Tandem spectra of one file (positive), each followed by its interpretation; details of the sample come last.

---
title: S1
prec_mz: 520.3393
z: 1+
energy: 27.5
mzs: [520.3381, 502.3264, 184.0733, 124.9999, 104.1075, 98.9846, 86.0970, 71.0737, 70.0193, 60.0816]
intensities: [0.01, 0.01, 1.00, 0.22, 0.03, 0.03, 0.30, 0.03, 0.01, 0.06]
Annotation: Level 3: LPC 18:2 | C26H50NO7P | [M+H]+.
Annotated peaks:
- 60.0816: C3H10N+
- 86.0970: C5H12N+
- 124.9999: C2H6O4P+
- 184.0733: C5H15NO4P+
- 520.3381: C26H51NO7P+ (precursor)

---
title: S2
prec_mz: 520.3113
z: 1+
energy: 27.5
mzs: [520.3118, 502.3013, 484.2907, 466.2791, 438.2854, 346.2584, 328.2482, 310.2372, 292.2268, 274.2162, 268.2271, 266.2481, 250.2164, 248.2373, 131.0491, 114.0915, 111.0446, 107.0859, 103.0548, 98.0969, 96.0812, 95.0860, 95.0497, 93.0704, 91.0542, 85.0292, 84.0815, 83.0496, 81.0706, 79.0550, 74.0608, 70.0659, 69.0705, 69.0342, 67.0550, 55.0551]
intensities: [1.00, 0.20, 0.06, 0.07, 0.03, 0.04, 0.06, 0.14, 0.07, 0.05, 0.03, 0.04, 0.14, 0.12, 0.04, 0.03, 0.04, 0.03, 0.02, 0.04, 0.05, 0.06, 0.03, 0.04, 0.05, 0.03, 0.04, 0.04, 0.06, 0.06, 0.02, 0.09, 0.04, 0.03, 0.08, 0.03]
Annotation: Best ion formula, uncertain: C25H46NO10+.
Annotated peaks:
- 55.0551: C4H7+
- 67.0550: C5H7+
- 69.0342: C4H5O+
- 69.0705: C5H9+
- 70.0659: C4H8N+
- 74.0608: C3H8NO+
- 79.0550: C6H7+
- 81.0706: C6H9+
- 83.0496: C5H7O+
- 84.0815: C5H10N+
- 85.0292: C4H5O2+
- 91.0542: C7H7+
- 93.0704: C7H9+
- 95.0497: C6H7O+
- 95.0860: C7H11+
- 96.0812: C6H10N+
- 98.0969: C6H12N+
- 103.0548: C8H7+
- 107.0859: C8H11+
- 111.0446: C6H7O2+
- 114.0915: C6H12NO+
- 131.0491: C9H7O+
- 248.2373: C17H30N+
- 250.2164: C16H28NO+
- 266.2481: C17H32NO+
- 268.2271: C16H30NO2+
- 274.2162: C18H28NO+
- 292.2268: C18H30NO2+
- 310.2372: C18H32NO3+
- 328.2482: C18H34NO4+
- 346.2584: C18H36NO5+
- 438.2854: C24H40NO6+
- 484.2907: C25H42NO8+
- 502.3013: C25H44NO9+
- 520.3118: C25H46NO10+ (precursor)

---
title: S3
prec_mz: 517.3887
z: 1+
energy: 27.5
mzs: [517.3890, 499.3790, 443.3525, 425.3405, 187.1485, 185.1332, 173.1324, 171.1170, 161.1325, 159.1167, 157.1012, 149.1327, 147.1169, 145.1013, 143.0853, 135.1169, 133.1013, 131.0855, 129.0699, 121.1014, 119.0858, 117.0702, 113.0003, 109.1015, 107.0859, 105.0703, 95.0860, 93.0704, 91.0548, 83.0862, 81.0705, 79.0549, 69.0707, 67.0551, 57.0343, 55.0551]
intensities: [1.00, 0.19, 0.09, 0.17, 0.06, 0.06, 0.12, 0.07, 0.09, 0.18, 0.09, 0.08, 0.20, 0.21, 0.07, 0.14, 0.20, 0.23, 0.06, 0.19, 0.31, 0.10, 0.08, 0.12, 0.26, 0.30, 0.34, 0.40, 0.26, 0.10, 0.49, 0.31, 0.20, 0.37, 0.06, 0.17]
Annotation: The ion is C32H53O5+.
Annotated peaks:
- 55.0551: C4H7+
- 57.0343: C3H5O+
- 67.0551: C5H7+
- 69.0707: C5H9+
- 79.0549: C6H7+
- 81.0705: C6H9+
- 83.0862: C6H11+
- 91.0548: C7H7+
- 93.0704: C7H9+
- 95.0860: C7H11+
- 105.0703: C8H9+
- 107.0859: C8H11+
- 109.1015: C8H13+
- 117.0702: C9H9+
- 119.0858: C9H11+
- 121.1014: C9H13+
- 129.0699: C10H9+
- 131.0855: C10H11+
- 133.1013: C10H13+
- 135.1169: C10H15+
- 143.0853: C11H11+
- 145.1013: C11H13+
- 147.1169: C11H15+
- 149.1327: C11H17+
- 157.1012: C12H13+
- 159.1167: C12H15+
- 161.1325: C12H17+
- 171.1170: C13H15+
- 173.1324: C13H17+
- 185.1332: C14H17+
- 187.1485: C14H19+
- 443.3525: C29H47O3+
- 499.3790: C32H51O4+
- 517.3890: C32H53O5+ (precursor)

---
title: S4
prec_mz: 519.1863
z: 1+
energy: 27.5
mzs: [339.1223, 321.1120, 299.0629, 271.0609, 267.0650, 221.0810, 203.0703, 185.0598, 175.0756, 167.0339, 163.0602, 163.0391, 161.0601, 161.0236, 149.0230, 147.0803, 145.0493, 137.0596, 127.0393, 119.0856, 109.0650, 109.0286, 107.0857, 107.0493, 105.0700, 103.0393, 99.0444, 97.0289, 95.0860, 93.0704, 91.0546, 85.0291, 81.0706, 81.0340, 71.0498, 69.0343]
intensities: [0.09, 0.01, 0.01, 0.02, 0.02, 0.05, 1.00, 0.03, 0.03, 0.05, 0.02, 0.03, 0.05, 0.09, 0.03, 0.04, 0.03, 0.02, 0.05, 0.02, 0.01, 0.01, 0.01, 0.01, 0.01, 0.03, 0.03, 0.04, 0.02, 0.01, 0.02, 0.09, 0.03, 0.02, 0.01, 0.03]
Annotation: Ion C26H31O11+, likely [M+H]+ of C26H30O11; structure open.
Annotated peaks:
- 85.0291: C4H5O2+
- 127.0393: C6H7O3+
- 147.0803: C10H11O+
- 161.0236: C9H5O3+
- 161.0601: C10H9O2+
- 167.0339: C8H7O4+
- 203.0703: C12H11O3+
- 221.0810: C12H13O4+
- 339.1223: C20H19O5+

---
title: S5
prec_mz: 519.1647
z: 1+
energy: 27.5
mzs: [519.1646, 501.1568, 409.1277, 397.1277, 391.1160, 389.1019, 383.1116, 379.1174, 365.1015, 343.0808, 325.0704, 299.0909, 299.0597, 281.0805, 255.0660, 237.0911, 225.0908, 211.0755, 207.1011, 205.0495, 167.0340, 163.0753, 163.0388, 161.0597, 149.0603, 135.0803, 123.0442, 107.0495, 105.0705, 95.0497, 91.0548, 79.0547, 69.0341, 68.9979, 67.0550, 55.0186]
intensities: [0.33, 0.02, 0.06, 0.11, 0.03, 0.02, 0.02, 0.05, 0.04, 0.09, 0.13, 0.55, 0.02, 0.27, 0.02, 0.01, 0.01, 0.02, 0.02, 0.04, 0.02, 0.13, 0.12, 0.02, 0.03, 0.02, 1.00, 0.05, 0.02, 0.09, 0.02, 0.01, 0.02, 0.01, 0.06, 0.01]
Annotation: Best ion formula, uncertain: C29H27O9+.
Annotated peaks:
- 67.0550: C5H7+
- 95.0497: C6H7O+
- 107.0495: C7H7O+
- 123.0442: C7H7O2+
- 163.0388: C9H7O3+
- 163.0753: C10H11O2+
- 205.0495: C11H9O4+
- 281.0805: C17H13O4+
- 299.0909: C17H15O5+
- 325.0704: C18H13O6+
- 343.0808: C18H15O7+
- 379.1174: C22H19O6+
- 397.1277: C22H21O7+
- 409.1277: C23H21O7+
- 519.1646: C29H27O9+ (precursor)

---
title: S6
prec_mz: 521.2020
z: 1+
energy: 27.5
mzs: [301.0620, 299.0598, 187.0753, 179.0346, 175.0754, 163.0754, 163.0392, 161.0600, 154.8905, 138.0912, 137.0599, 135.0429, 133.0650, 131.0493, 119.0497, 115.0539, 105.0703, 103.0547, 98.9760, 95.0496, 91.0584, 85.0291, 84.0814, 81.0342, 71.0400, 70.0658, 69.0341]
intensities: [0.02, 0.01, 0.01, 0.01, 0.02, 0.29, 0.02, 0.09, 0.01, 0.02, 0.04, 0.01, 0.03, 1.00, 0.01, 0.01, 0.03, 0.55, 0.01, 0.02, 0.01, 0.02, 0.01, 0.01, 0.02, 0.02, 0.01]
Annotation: The ion is C26H33O11+.
Annotated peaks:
- 103.0547: C8H7+
- 131.0493: C9H7O+
- 137.0599: C8H9O2+
- 161.0600: C10H9O2+
- 163.0754: C10H11O2+

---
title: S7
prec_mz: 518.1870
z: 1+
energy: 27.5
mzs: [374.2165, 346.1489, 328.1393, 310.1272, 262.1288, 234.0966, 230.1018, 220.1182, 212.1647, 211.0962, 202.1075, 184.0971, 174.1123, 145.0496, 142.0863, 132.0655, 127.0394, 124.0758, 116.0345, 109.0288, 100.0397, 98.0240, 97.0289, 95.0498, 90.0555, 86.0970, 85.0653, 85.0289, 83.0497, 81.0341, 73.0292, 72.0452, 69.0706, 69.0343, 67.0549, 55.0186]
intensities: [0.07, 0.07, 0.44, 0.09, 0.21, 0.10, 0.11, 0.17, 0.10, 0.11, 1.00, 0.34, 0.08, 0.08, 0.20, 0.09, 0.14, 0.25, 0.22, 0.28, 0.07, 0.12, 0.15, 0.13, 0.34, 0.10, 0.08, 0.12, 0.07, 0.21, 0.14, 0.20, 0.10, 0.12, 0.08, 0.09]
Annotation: Ion C22H32NO13+, likely [M+H]+ of C22H31NO13; structure open. Class: Organooxygen compounds.
Annotated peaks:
- 55.0186: C3H3O+
- 67.0549: C5H7+
- 69.0343: C4H5O+
- 69.0706: C5H9+
- 72.0452: C3H6NO+
- 73.0292: C3H5O2+
- 81.0341: C5H5O+
- 83.0497: C5H7O+
- 85.0289: C4H5O2+
- 85.0653: C5H9O+
- 86.0970: C5H12N+
- 90.0555: C3H8NO2+
- 95.0498: C6H7O+
- 97.0289: C5H5O2+
- 98.0240: C4H4NO2+
- 100.0397: C4H6NO2+
- 109.0288: C6H5O2+
- 116.0345: C4H6NO3+
- 124.0758: C7H10NO+
- 127.0394: C6H7O3+
- 132.0655: C5H10NO3+
- 142.0863: C7H12NO2+
- 145.0496: C6H9O4+
- 174.1123: C8H16NO3+
- 184.0971: C9H14NO3+
- 202.1075: C9H16NO4+
- 211.0962: C11H15O4+
- 212.1647: C12H22NO2+
- 220.1182: C9H18NO5+
- 230.1018: C10H16NO5+
- 234.0966: C9H16NO6+
- 262.1288: C11H20NO6+
- 328.1393: C15H22NO7+

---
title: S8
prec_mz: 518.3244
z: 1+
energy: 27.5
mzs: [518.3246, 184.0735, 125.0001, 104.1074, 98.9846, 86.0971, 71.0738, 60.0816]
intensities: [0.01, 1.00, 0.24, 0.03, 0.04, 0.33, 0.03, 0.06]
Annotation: LPC 18:3, C26H48NO7P, [M+H]+; lysophosphatidylcholine by its class-specific fragments. The chain is known only by its carbons and double bonds.
Annotated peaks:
- 60.0816: C3H10N+
- 86.0971: C5H12N+
- 125.0001: C2H6O4P+
- 184.0735: C5H15NO4P+
- 518.3246: C26H49NO7P+ (precursor)

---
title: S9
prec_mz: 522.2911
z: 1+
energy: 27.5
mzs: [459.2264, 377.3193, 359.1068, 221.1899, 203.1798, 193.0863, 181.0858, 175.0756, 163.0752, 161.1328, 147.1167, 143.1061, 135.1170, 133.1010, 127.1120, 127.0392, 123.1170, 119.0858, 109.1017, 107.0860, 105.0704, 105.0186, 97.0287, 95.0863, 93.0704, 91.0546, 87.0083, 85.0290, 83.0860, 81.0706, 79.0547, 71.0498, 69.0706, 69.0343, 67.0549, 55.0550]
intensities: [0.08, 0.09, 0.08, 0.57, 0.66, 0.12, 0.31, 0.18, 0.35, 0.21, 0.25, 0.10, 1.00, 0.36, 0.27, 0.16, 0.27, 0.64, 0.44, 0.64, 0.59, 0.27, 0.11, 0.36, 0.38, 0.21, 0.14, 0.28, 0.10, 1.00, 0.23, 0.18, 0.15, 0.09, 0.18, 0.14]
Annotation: Ion C24H44NO11+, likely [M+NH4]+ of C24H40O11; structure open.
Annotated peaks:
- 55.0550: C4H7+
- 67.0549: C5H7+
- 69.0343: C4H5O+
- 69.0706: C5H9+
- 71.0498: C4H7O+
- 79.0547: C6H7+
- 81.0706: C6H9+
- 83.0860: C6H11+
- 85.0290: C4H5O2+
- 87.0083: C3H3O3+
- 91.0546: C7H7+
- 93.0704: C7H9+
- 95.0863: C7H11+
- 97.0287: C5H5O2+
- 105.0186: C3H5O4+
- 105.0704: C8H9+
- 107.0860: C8H11+
- 109.1017: C8H13+
- 119.0858: C9H11+
- 123.1170: C9H15+
- 127.0392: C6H7O3+
- 127.1120: C8H15O+
- 133.1010: C10H13+
- 135.1170: C10H15+
- 143.1061: C8H15O2+
- 147.1167: C11H15+
- 161.1328: C12H17+
- 163.0752: C10H11O2+
- 175.0756: C11H11O2+
- 181.0858: C10H13O3+
- 193.0863: C11H13O3+
- 203.1798: C15H23+
- 221.1899: C15H25O+

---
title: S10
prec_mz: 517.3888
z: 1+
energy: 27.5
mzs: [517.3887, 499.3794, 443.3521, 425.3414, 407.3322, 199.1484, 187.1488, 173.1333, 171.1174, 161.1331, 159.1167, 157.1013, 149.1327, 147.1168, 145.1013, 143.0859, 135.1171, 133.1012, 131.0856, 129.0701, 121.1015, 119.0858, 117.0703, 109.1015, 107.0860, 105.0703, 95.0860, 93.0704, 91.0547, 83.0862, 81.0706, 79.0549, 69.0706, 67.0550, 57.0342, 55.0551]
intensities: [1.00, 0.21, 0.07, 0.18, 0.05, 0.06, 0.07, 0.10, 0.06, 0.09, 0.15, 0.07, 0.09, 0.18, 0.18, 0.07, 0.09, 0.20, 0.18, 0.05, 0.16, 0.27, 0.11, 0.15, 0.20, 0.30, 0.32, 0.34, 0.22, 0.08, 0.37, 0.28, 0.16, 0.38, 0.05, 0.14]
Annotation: The ion is C32H53O5+.
Annotated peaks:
- 55.0551: C4H7+
- 57.0342: C3H5O+
- 67.0550: C5H7+
- 69.0706: C5H9+
- 79.0549: C6H7+
- 81.0706: C6H9+
- 83.0862: C6H11+
- 91.0547: C7H7+
- 93.0704: C7H9+
- 95.0860: C7H11+
- 105.0703: C8H9+
- 107.0860: C8H11+
- 109.1015: C8H13+
- 117.0703: C9H9+
- 119.0858: C9H11+
- 121.1015: C9H13+
- 129.0701: C10H9+
- 131.0856: C10H11+
- 133.1012: C10H13+
- 135.1171: C10H15+
- 143.0859: C11H11+
- 145.1013: C11H13+
- 147.1168: C11H15+
- 149.1327: C11H17+
- 157.1013: C12H13+
- 159.1167: C12H15+
- 161.1331: C12H17+
- 171.1174: C13H15+
- 173.1333: C13H17+
- 187.1488: C14H19+
- 199.1484: C15H19+
- 407.3322: C29H43O+
- 425.3414: C29H45O2+
- 443.3521: C29H47O3+
- 499.3794: C32H51O4+
- 517.3887: C32H53O5+ (precursor)

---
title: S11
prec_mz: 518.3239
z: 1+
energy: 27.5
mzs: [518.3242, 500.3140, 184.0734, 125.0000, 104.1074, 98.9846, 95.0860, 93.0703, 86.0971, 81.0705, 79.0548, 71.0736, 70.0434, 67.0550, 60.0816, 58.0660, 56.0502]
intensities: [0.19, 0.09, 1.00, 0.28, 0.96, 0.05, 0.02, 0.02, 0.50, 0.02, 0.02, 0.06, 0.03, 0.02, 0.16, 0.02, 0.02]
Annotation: Fragments are those of a lysophosphatidylcholine. Mass fits LPC 18:3, C26H48NO7P, as [M+H]+.
Annotated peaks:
- 60.0816: C3H10N+
- 86.0971: C5H12N+
- 98.9846: H4O4P+
- 104.1074: C5H14NO+
- 125.0000: C2H6O4P+
- 184.0734: C5H15NO4P+
- 500.3140: C26H47NO6P+
- 518.3242: C26H49NO7P+ (precursor)

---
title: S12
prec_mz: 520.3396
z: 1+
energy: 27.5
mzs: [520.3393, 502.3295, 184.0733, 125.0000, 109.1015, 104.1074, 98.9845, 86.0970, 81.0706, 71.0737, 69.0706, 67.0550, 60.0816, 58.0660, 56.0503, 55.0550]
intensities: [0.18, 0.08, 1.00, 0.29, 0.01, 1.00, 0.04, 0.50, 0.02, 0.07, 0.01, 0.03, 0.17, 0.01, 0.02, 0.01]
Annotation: Fragments are those of a lysophosphatidylcholine. Mass fits LPC 18:2, C26H50NO7P, as [M+H]+.
Annotated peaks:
- 60.0816: C3H10N+
- 86.0970: C5H12N+
- 98.9845: H4O4P+
- 104.1074: C5H14NO+
- 125.0000: C2H6O4P+
- 184.0733: C5H15NO4P+
- 502.3295: C26H49NO6P+
- 520.3393: C26H51NO7P+ (precursor)

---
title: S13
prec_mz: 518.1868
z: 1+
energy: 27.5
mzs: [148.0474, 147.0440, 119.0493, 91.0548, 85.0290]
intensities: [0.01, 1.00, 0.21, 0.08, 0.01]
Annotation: Ion C22H32NO13+, likely [M+NH4]+ of C22H28O13; structure open.
Annotated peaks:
- 91.0548: C7H7+
- 119.0493: C8H7O+
- 147.0440: C9H7O2+

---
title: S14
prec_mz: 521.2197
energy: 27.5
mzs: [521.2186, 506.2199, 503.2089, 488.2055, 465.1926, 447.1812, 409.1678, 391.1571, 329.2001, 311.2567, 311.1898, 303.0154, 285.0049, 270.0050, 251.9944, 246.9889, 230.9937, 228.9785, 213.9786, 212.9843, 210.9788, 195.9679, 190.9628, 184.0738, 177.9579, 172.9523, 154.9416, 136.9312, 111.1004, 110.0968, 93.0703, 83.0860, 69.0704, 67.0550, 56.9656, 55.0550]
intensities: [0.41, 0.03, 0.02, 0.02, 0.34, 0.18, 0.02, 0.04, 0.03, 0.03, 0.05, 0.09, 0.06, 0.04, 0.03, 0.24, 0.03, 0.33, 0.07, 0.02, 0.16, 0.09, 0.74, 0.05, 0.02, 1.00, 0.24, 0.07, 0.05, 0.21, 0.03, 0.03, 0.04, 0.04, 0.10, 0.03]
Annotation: No annotation.

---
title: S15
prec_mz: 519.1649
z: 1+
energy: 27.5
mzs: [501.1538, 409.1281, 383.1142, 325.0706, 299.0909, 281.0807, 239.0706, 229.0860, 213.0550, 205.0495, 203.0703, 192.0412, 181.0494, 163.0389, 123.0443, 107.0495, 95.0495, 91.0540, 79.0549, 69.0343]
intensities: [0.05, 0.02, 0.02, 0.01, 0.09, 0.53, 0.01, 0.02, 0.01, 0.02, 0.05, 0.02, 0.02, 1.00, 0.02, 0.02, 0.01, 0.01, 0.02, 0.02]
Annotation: The ion is C29H27O9+.
Annotated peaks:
- 163.0389: C9H7O3+
- 203.0703: C12H11O3+
- 281.0807: C17H13O4+
- 299.0909: C17H15O5+
- 501.1538: C29H25O8+

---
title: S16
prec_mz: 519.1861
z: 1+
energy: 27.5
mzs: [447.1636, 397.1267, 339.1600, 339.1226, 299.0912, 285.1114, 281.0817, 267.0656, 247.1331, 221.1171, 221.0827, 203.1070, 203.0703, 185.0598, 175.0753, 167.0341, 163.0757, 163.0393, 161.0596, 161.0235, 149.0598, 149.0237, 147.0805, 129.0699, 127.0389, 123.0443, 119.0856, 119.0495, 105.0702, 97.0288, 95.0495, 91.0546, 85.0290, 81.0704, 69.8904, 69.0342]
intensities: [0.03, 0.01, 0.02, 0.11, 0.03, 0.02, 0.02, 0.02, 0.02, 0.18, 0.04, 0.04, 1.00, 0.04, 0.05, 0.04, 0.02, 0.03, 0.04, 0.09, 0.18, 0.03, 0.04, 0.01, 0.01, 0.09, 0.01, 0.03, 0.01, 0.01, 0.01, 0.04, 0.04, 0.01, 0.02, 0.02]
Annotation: The ion is C26H31O11+.
Annotated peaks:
- 85.0290: C4H5O2+
- 123.0443: C7H7O2+
- 149.0598: C9H9O2+
- 161.0235: C9H5O3+
- 167.0341: C8H7O4+
- 175.0753: C11H11O2+
- 185.0598: C12H9O2+
- 203.0703: C12H11O3+
- 203.1070: C13H15O2+
- 221.1171: C13H17O3+
- 339.1226: C20H19O5+

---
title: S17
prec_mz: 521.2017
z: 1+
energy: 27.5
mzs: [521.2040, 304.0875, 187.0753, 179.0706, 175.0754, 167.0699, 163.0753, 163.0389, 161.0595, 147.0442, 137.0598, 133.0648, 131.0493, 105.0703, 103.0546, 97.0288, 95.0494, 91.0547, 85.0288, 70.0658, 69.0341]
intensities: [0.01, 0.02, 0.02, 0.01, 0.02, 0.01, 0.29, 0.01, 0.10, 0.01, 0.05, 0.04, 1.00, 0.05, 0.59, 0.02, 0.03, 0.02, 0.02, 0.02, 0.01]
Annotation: The ion is C26H33O11+.
Annotated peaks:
- 103.0546: C8H7+
- 105.0703: C8H9+
- 131.0493: C9H7O+
- 137.0598: C8H9O2+
- 161.0595: C10H9O2+
- 163.0753: C10H11O2+
- 521.2040: C26H33O11+ (precursor)

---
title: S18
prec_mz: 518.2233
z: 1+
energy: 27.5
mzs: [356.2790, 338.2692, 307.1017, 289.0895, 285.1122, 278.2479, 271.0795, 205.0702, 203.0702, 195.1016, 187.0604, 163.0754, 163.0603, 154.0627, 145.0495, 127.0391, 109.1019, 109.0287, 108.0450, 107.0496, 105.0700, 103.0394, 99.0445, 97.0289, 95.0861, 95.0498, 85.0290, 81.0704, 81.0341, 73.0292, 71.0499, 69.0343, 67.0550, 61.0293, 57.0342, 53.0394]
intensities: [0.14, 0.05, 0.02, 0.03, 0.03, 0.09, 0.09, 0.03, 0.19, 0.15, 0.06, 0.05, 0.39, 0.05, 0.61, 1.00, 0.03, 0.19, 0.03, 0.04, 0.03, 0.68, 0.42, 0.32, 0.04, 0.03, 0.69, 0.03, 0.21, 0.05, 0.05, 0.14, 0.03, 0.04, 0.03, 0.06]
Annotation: Ion C23H36NO12+, likely [M+NH4]+ of C23H32O12; structure open. Class: Saccharolipids.
Annotated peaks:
- 53.0394: C4H5+
- 61.0293: C2H5O2+
- 69.0343: C4H5O+
- 71.0499: C4H7O+
- 73.0292: C3H5O2+
- 81.0341: C5H5O+
- 85.0290: C4H5O2+
- 95.0861: C7H11+
- 97.0289: C5H5O2+
- 99.0445: C5H7O2+
- 103.0394: C4H7O3+
- 109.0287: C6H5O2+
- 127.0391: C6H7O3+
- 145.0495: C6H9O4+
- 163.0603: C6H11O5+
- 163.0754: C10H11O2+
- 187.0604: C8H11O5+
- 195.1016: C11H15O3+
- 203.0702: C12H11O3+
- 278.2479: C18H32NO+
Possible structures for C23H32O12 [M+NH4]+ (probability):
- C=CCc1cc(OC)c(OC2OC(COC(=O)CC(C)(O)CC(=O)O)C(O)C(O)C2O)c(OC)c1 (in silico): 13%
- not listed: 87%

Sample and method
Study organism: Morus alba
MS platform: Q Exactive
Title: Reference metabolome of Morus alba, several tissues, redundant spectra removed
